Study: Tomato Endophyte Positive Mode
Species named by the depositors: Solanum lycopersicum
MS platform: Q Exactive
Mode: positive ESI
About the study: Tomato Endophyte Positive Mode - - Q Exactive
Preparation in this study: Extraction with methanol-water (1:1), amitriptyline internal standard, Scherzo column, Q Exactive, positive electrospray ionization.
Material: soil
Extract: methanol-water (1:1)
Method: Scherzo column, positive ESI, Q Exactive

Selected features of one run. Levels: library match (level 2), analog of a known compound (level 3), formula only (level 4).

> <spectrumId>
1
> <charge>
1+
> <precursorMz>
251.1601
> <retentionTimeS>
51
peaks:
70.0655 [67] <C4H8N+ loss of C6H15NO5>
72.0812 [999] <C4H10N+ loss of C6H13NO5>
84.0810 [76] <C5H10N+ loss of C5H13NO5>
84.9599 [89]
158.9280 [42]
176.9385 [78]
198.1128 [287] <C10H16NO3+ loss of 2 H2O + NH3>
204.9335 [42]
215.1396 [145] <C10H19N2O3+ loss of 2 H2O>
216.1235 [294] <C10H18NO4+ loss of H2O + NH3>
232.9284 [117]
233.1499 [105] <C10H21N2O4+ loss of H2O>
234.1341 [68] <C10H20NO5+ loss of NH3>
251.1604 [387] <C10H23N2O5+ precursor>
//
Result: Ion C10H23N2O5+, likely [M+H]+ of C10H22N2O5; structure open. Likely class: Organooxygen compounds. (p = 0.98).
Structure candidates for C10H22N2O5 [M+H]+, most likely first: NCCCCNCC(=O)C(O)C(O)C(O)CO (in silico) (0.05); NCCCCNC1C(O)OC(CO)C(O)C1O (in silico) (0.04); NCCCCNCC1(O)OC(CO)C(O)C1O (in silico) (0.04); NCCCCNC(C=O)C(O)C(O)C(O)CO (in silico) (0.03); not listed (0.84)

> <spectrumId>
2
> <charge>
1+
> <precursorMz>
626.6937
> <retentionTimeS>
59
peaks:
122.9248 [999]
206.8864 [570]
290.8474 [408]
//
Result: Not annotated.

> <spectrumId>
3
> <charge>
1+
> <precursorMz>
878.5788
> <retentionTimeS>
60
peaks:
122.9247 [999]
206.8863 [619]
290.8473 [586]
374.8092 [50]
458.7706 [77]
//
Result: No confident match or formula.

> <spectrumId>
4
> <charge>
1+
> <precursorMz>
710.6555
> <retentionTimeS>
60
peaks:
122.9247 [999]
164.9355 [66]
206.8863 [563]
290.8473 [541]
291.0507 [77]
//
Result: Unknown.

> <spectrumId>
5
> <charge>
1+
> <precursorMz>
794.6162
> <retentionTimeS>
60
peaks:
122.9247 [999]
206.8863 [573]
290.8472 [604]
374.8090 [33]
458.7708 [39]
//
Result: Unknown.

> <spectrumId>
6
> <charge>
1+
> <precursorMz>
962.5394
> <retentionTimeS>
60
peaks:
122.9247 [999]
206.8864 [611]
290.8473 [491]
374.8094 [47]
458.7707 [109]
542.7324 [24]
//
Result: Unassigned.

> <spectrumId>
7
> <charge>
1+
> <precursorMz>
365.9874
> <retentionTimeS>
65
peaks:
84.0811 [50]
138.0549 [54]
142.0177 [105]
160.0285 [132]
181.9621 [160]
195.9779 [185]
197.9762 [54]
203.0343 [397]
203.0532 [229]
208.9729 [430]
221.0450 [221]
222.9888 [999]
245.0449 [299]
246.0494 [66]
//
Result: Unknown.

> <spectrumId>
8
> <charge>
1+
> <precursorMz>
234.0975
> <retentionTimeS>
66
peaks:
74.0604 [218] <C3H8NO+ loss of C6H8O5>
90.0552 [346] <C3H8NO2+ loss of C6H8O4>
97.0286 [410] <C5H5O2+ loss of C4H11NO4>
102.0552 [455] <C4H8NO2+ loss of C5H8O4>
112.0395 [207] <C5H6NO2+ loss of C4H10O4>
122.0603 [228] <C7H8NO+ loss of C2H8O5>
127.0392 [150] <C6H7O3+ loss of C3H9NO3>
143.0580 [307]
161.0687 [125]
168.0659 [318] <C8H10NO3+ loss of CH6O3>
170.0816 [304] <C8H12NO3+ loss of CH2O2 + H2O>
188.0921 [507] <C8H14NO4+ loss of CH2O2>
216.0873 [999] <C9H14NO5+ loss of H2O>
234.0976 [563] <C9H16NO6+ precursor>
//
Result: Composition C9H16NO6+; not identified further. (p = 1.00)

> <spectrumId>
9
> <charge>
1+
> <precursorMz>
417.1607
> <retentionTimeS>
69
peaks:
73.0288 [224] <C3H5O2+>
75.0444 [268] <C3H7O2+>
85.0287 [999] <C4H5O2+>
91.0392 [937] <C3H7O3+>
93.0548 [770] <C3H9O3+>
97.0286 [473] <C5H5O2+>
99.0444 [51] <C5H7O2+>
103.0391 [29]
109.0285 [27]
115.0391 [45] <C5H7O3+>
127.0392 [412] <C6H7O3+>
145.0498 [573] <C6H9O4+>
163.0605 [656] <C6H11O5+>
255.1075 [37]
//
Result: Ion C15H29O13+, likely [M+H]+ of C15H28O13; structure open. Likely class: Glycerolipids. (p = 0.98)

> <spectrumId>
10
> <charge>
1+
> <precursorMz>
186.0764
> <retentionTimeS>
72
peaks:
70.0656 [193] <C4H8N+ loss of C4H4O4>
84.0447 [150] <C4H6NO+ loss of C4H6O3>
84.0811 [90] <C5H10N+ loss of C3H2O4>
85.0287 [58] <C4H5O2+ loss of C4H7NO2>
96.0446 [218] <C5H6NO+ loss of C3H6O3>
97.0286 [69] <C5H5O2+ loss of C3H7NO2>
98.0603 [159] <C5H8NO+ loss of C3H4O3>
109.0287 [72] <C6H5O2+ loss of C2H7NO2>
126.0552 [340] <C6H8NO2+ loss of C2H4O2>
138.0553 [999] <C7H8NO2+ loss of CH4O2>
140.0709 [124] <C7H10NO2+ loss of CH2O2>
144.0659 [386] <C6H10NO3+ loss of C2H2O>
168.0667 [109] <C8H10NO3+ loss of H2O>
186.0766 [379] <C8H12NO4+ precursor>
//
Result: Composition C8H12NO4+; not identified further. (p = 1.00)

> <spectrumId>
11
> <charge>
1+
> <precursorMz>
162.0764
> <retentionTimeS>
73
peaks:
84.0447 [999] <C4H6NO+ loss of C2H6O3>
98.0603 [21] <C5H8NO+ loss of CH2O2 + H2O>
102.0552 [63] <C4H8NO2+ (piece *CCC(N)C(=O)O)>
116.0708 [495] <C5H10NO2+ loss of CH2O2>
130.0501 [204] <C5H8NO3+ loss of CH4O>
145.0499 [73] <C6H9O4+ loss of NH3>
162.0766 [50] <C6H12NO4+ precursor>
//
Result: Putatively Glutamic acid gamma methyl ester (C6H11NO4, [M+H]+): COC(=O)CCC(N)C(=O)O

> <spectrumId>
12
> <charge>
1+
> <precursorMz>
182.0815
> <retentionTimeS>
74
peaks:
91.0544 [208] <C7H7+ loss of C2H5NO3>
95.0493 [93] <C6H7O+ loss of C3H5NO2>
119.0494 [360] <C8H7O+ loss of CH5NO2>
123.0443 [516] <C7H7O2+ loss of C2H5NO>
136.0760 [999] <C8H10NO+ loss of CH2O2>
147.0444 [189] <C9H7O2+ loss of H2O + NH3>
165.0550 [311] <C9H9O3+ loss of NH3>
182.0817 [43] <C9H12NO3+ precursor>
//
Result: Neutral formula C9H11NO3 ([M+H]+); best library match Tyrosine, SMILES NC(Cc1ccc(O)cc1)C(=O)O. Compound class: Carboxylic acids and derivatives.

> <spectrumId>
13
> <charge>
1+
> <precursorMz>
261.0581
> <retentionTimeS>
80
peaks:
79.0546 [23] <C6H7+ loss of C2H7NaO8>
81.0700 [30] <C6H9+ loss of C2H5NaO8>
86.0967 [25]
93.0702 [31]
95.0857 [30]
107.0857 [25]
121.1011 [40]
131.0858 [25]
135.1169 [28]
145.1014 [26]
229.0328 [43] <C7H10NaO7+ loss of CH4O>
243.0479 [334] <C8H12NaO7+ loss of H2O>
243.2111 [84]
261.0582 [999] <C8H14NaO8+ precursor>
//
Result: Ion C8H14NaO8+, likely [M+Na]+ of C8H14O8; structure open. (p = 0.97)

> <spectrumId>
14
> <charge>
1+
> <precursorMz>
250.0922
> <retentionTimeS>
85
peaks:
84.0446 [999] <C4H6NO+ loss of C5H10O6>
85.0286 [340] <C4H5O2+ loss of C5H11NO5>
98.0602 [429] <C5H8NO+ loss of C4H8O6>
102.0551 [319] <C4H8NO2+ loss of C5H8O5>
114.0551 [572] <C5H8NO2+ loss of C4H8O5>
126.0551 [809] <C6H8NO2+ loss of C3H8O5>
130.0500 [497] <C5H8NO3+ loss of C4H8O4>
140.0708 [331] <C7H10NO2+ loss of C2H6O5>
142.0501 [348] <C6H8NO3+ loss of C3H8O4>
148.0606 [744] <C5H10NO4+ loss of C4H6O3>
160.0608 [350] <C6H10NO4+ loss of C3H6O3>
186.0764 [305] <C8H12NO4+ loss of CH2O2 + H2O>
204.0871 [596] <C8H14NO5+ loss of CH2O2>
250.0923 [691] <C9H16NO7+ precursor>
//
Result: Ion C9H16NO7+, likely [M+H]+ of C9H15NO7; structure open. Likely class: Carboxylic acids and derivatives. (p = 0.91).
Structure candidates for C9H15NO7 [M+H]+, most likely first: O=C(O)CCC(NCCC(O)C(=O)O)C(=O)O (in silico) (0.15); CC(N=CC1(O)OCC(O)C(O)C1O)C(=O)O (0.03); O=C(O)CCC(NCC(O)CC(=O)O)C(=O)O (in silico) (0.03); not listed (0.79)

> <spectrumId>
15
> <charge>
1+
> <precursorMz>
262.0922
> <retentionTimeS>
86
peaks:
81.0337 [482] <C5H5O+ loss of C5H11NO6>
84.0446 [449] <C4H6NO+ loss of C6H10O6>
85.0286 [206] <C4H5O2+ loss of C6H11NO5>
87.0316 [243]
97.0285 [735] <C5H5O2+ loss of C5H11NO5>
114.0551 [212] <C5H8NO2+ loss of C5H8O5>
131.0579 [322]
134.0601 [300] <C8H8NO+ loss of C2H8O6>
162.0552 [256] <C9H8NO2+ loss of CH8O5>
180.0658 [999] <C9H10NO3+ loss of CH6O4>
216.0871 [339] <C9H14NO5+ loss of CH2O2>
226.0714 [486] <C10H12NO5+ loss of 2 H2O>
244.0817 [463] <C10H14NO6+ loss of H2O>
262.0921 [392] <C10H16NO7+ precursor>
//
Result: Composition C10H16NO7+; not identified further. (p = 0.94)

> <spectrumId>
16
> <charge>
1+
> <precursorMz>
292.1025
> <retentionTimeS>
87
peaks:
84.0446 [589] <C4H6NO+>
97.0286 [707] <C5H5O2+ loss of C6H13NO6>
114.0551 [359] <C5H8NO2+ loss of C6H10O6>
130.0501 [368] <C5H8NO3+ loss of C6H10O5>
134.0603 [217] <C8H8NO+ loss of C3H10O7>
148.0606 [477] <C5H10NO4+ loss of C6H8O4>
160.0607 [214] <C6H10NO4+ loss of C5H8O4>
162.0553 [206] <C9H8NO2+ loss of C2H10O6>
180.0657 [229] <C9H10NO3+ loss of C2H8O5>
208.0608 [410] <C10H10NO4+ loss of CH8O4>
226.0715 [999] <C10H12NO5+ loss of CH6O3>
246.0977 [290] <C10H16NO6+ loss of CH2O2>
274.0923 [645] <C11H16NO7+ loss of H2O>
292.1029 [785] <C11H18NO8+ precursor>
//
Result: Composition C11H18NO8+; not identified further. Likely class: Carboxylic acids and derivatives. (p = 1.00)

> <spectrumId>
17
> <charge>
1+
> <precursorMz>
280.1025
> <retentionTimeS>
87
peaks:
81.0338 [447] <C5H5O+ loss of C5H13NO7>
84.0446 [531] <C4H6NO+ loss of C6H12O7>
85.0286 [217] <C4H5O2+ loss of C6H13NO6>
97.0286 [635] <C5H5O2+ loss of C5H13NO6>
114.0553 [228] <C5H8NO2+ loss of C5H10O6>
130.0500 [253] <C5H8NO3+ loss of C5H10O5>
131.0580 [211]
134.0602 [215] <C8H8NO+ loss of C2H10O7>
162.0553 [247] <C9H8NO2+ loss of CH10O6>
180.0658 [874] <C9H10NO3+ loss of CH8O5>
216.0870 [359] <C9H14NO5+ loss of CH2O2 + H2O>
226.0715 [670] <C10H12NO5+ loss of 3 H2O>
244.0819 [645] <C10H14NO6+ loss of 2 H2O>
262.0923 [999] <C10H16NO7+ loss of H2O>
//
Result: Ion C10H18NO8+, likely [M+H]+ of C10H17NO8; structure open. (p = 0.98).
Structure candidates for C10H17NO8 [M+H]+, most likely first: O=C(O)CCC(NCC1(O)OCC(O)C1O)C(=O)O (in silico) (0.07); O=C(O)CCC(NCC(=O)C(O)C(O)CO)C(=O)O (in silico) (0.04); NC(CCC(=O)O)C(=O)OCC1OC(O)C(O)C1O (0.04); not listed (0.85)

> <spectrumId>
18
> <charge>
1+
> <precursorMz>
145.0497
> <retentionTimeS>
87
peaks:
71.0495 [255] <C4H7O+ loss of C2H2O3>
81.0338 [119] <C5H5O+ loss of CH2O2 + H2O>
83.0130 [52] <C4H3O2+ loss of C2H6O2>
83.0493 [28]
85.0286 [347] <C4H5O2+ loss of C2H4O2>
97.0286 [99] <C5H5O2+ loss of CH4O2>
99.0442 [999] <C5H7O2+ loss of CH2O2>
101.0234 [34]
117.0699 [27]
121.9664 [52]
122.0195 [46]
127.0392 [217] <C6H7O3+ loss of H2O>
130.9822 [27]
145.0498 [211] <C6H9O4+ precursor>
//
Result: Composition C6H9O4+; not identified further. (p = 1.00)

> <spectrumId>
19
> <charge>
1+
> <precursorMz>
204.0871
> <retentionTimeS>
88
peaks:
73.0526 [219]
84.0446 [684] <C4H6NO+ loss of C4H8O4>
85.0286 [189] <C4H5O2+ loss of C4H9NO3>
96.0445 [132] <C5H6NO+ loss of C3H8O4>
98.0602 [333] <C5H8NO+ loss of C3H6O4>
112.0758 [290] <C6H10NO+ loss of C2H4O4>
126.0551 [999] <C6H8NO2+ loss of C2H6O3>
138.0552 [205] <C7H8NO2+ loss of CH6O3>
140.0708 [726] <C7H10NO2+ loss of CH2O2 + H2O>
144.0658 [125] <C6H10NO3+ loss of C2H4O2>
147.0442 [167]
158.0814 [290] <C7H12NO3+ loss of CH2O2>
186.0764 [195] <C8H12NO4+ loss of H2O>
204.0869 [294] <C8H14NO5+ precursor>
//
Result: Composition C8H14NO5+; not identified further. (p = 1.00)

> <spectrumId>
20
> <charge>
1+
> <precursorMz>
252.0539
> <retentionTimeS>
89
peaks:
83.0130 [136] <C4H3O2+ loss of C4H11NO4S>
89.0058 [128] <C3H5OS+ loss of C5H9NO5>
101.0235 [569] <C4H5O3+ loss of C4H9NO3S>
104.1072 [243] <C5H14NO+ loss of C3O5S>
114.9850 [320] <C4H3O2S+ loss of C4H11NO4>
129.0184 [330] <C5H5O4+ loss of C3H9NO2S>
136.0620 [326]
142.9800 [535] <C5H3O3S+ loss of C3H11NO3>
160.9906 [173] <C5H5O4S+ loss of C3H9NO2>
175.0240 [522] <C6H7O6+ loss of C2H7NS>
206.9962 [999] <C6H7O6S+ loss of C2H7N>
217.0169 [236] <C8H9O5S+ loss of H2O + NH3>
235.0275 [617] <C8H11O6S+ loss of NH3>
252.0538 [180] <C8H14NO6S+ precursor>
//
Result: Ion C8H14NO6S+, likely [M+H]+ of C8H13NO6S; structure open. (p = 0.87).
Structure candidates for C8H13NO6S [M+H]+, most likely first: NCCSC(C(=O)O)C(CC(=O)O)C(=O)O (in silico) (0.11); not listed (0.89)
